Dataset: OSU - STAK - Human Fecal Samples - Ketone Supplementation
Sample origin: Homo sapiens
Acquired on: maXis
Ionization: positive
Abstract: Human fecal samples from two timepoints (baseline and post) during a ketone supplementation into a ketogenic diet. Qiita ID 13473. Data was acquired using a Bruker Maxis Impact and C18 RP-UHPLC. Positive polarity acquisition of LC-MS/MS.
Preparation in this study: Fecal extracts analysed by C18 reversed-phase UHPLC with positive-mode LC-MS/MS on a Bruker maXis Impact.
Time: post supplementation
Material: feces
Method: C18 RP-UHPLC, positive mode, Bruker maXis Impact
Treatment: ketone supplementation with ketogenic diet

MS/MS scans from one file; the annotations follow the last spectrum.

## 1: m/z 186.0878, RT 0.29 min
* 186.088 999 <C7H12N3O3+ precursor>
* 140.082 878 <C6H10N3O+>
* 87.056 798 <C3H7N2O+>
* 115.051 594 <C4H7N2O2+>
* 114.067 436 <C4H8N3O+>
* 110.061 315 <C6H8NO+>
* 84.081 234 <C5H10N+>
* 158.094 211
* 126.092 195
* 95.061 174 <C5H7N2+>
* 98.059 133 <C5H8NO+>
* 69.043 114
* 141.083 112
* 138.055 106
* 113.059 100
* 112.085 89
* 96.053 87
* 126.055 84 <C6H8NO2+>
* 98.037 83
* 72.084 82
* 122.060 78
* 128.071 78 <C6H10NO2+>
## 2: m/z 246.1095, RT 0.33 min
* 132.077 999 <C4H10N3O2+>
* 140.082 511 <C6H10N3O+>
* 186.088 499 <C7H12N3O3+>
* 246.110 443 <C9H16N3O5+ precursor>
* 84.081 287 <C5H10N+>
* 163.087 228
* 184.073 212 <C7H10N3O3+>
* 152.081 194 <C7H10N3O+>
* 155.083 176
* 200.131 140
* 90.056 137 <C3H8NO2+>
* 128.070 130 <C6H10NO2+>
* 70.066 129 <C4H8N+>
* 138.067 126 <C6H8N3O+>
* 100.076 116 <C5H10NO+>
* 228.102 111
* 137.071 110 <C7H9N2O+>
* 116.071 99 <C5H10NO2+>
* 142.089 97
* 130.086 97 <C6H12NO2+>
* 114.057 94 <C5H8NO2+>
* 185.082 91
## 3: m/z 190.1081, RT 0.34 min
* 98.096 999 <C6H12N+>
* 126.092 740 <C7H12NO+>
* 144.102 248 <C7H14NO2+>
* 101.060 196 <C5H9O2+>
* 84.082 160 <C5H10N+>
* 128.070 135 <C6H10NO2+>
* 145.040 120
* 82.066 103 <C5H8N+>
* 127.096 87
* 83.049 84 <C5H7O+>
* 100.075 79 <C5H10NO+>
* 84.046 77 <C4H6NO+>
* 100.022 74
* 70.066 65 <C4H8N+>
* 143.116 63
* 99.099 56
* 95.061 54
* 119.061 51
* 142.070 50
* 96.082 50 <C6H10N+>
* 110.069 48
* 80.049 47 <C5H6N+>
## 4: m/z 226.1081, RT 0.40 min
* 108.044 999 <C6H6NO+>
* 128.071 227 <C6H10NO2+>
* 126.055 156 <C6H8NO2+>
* 109.049 73
* 101.061 70 <C5H9O2+>
* 124.040 54 <C6H6NO2+>
* 182.116 49
* 80.050 48 <C5H6N+>
* 226.109 46 <C11H16NO4+ precursor>
* 84.081 36
* 83.049 33
* 110.061 32
* 122.061 31
* 96.046 29
* 136.080 28
* 224.093 27
* 124.076 24
* 126.077 24
* 224.129 24
* 100.076 23
* 156.067 23
* 208.096 22
## 5: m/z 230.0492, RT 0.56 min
* 126.055 999 <C6H8NO2+>
* 184.044 842 <C8H10NO2S+>
* 140.070 360 <C7H10NO2+>
* 156.049 323 <C7H10NOS+>
* 115.022 321 <C5H7OS+>
* 100.023 267 <C4H6NS+>
* 230.048 239 <C9H12NO4S+ precursor>
* 98.061 222 <C5H8NO+>
* 138.039 178
* 170.028 172 <C7H8NO2S+>
* 166.035 146
* 215.027 146
* 124.077 130 <C7H10NO+>
* 125.048 105
* 130.033 101 <C5H8NOS+>
* 84.082 98 <C5H10N+>
* 58.999 97
* 127.059 93
* 83.013 91 <C4H3O2+>
* 213.049 86
* 157.033 82 <C7H9O2S+>
* 122.065 76
## 6: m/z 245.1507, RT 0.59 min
* 120.081 999 <C8H10N+>
* 100.076 372 <C5H10NO+>
* 103.054 172 <C8H7+>
* 166.086 162 <C9H12NO2+>
* 245.151 161 <C11H21N2O4+ precursor>
* 127.051 149 <C5H7N2O2+>
* 121.084 138
* 84.082 88 <C5H10N+>
* 132.077 85
* 83.049 62 <C5H7O+>
* 198.119 59
* 131.050 57 <C9H7O+>
* 186.087 57
* 126.092 52 <C7H12NO+>
* 153.107 45
* 121.066 43 <C8H9O+>
* 200.068 43
* 110.023 42 <C5H4NO2+>
* 98.064 42
* 108.046 41
* 145.100 40
* 101.057 39
## 7: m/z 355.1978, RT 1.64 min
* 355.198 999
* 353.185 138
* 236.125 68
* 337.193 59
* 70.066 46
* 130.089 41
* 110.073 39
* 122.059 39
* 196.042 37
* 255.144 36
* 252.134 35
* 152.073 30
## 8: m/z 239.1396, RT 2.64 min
* 134.097 999 <C9H12N+>
* 175.124 158 <C11H15N2+>
* 84.082 143 <C5H10N+>
* 221.129 130 <C12H17N2O2+>
* 133.077 104 <C8H9N2+>
* 176.110 73
* 130.066 70 <C9H8N+>
* 140.070 59 <C7H10NO2+>
* 197.128 59 <C10H17N2O2+>
* 158.095 57
* 135.099 54
* 109.065 50 <C7H9O+>
* 119.061 50 <C7H7N2+>
* 237.161 47
* 124.089 44
* 139.124 43 <C8H15N2+>
* 108.049 41
* 175.087 39

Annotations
1 (186.0878): Ion formula C7H12N3O3+; adduct and structure open.
2 (246.1095): Ion formula C9H16N3O5+; adduct and structure open. Confidence 0.97.
3 (190.1081): Ion formula C8H16NO4+; adduct and structure open. Class: Carboxylic acids and derivatives.
4 (226.1081): Likely formula C11H15NO4 ([M+H]+, ion C11H16NO4+). Confidence 0.81.
5 (230.0492): Likely formula C9H11NO4S ([M+H]+, ion C9H12NO4S+). Confidence 0.74.
6 (245.1507): Ion formula C11H21N2O4+; adduct and structure open. Confidence 0.95.
7 (355.1978): Unknown.
8 (239.1396): Ion formula C12H19N2O3+; adduct and structure open. Class: Carboxylic acids and derivatives. Confidence 1.00.
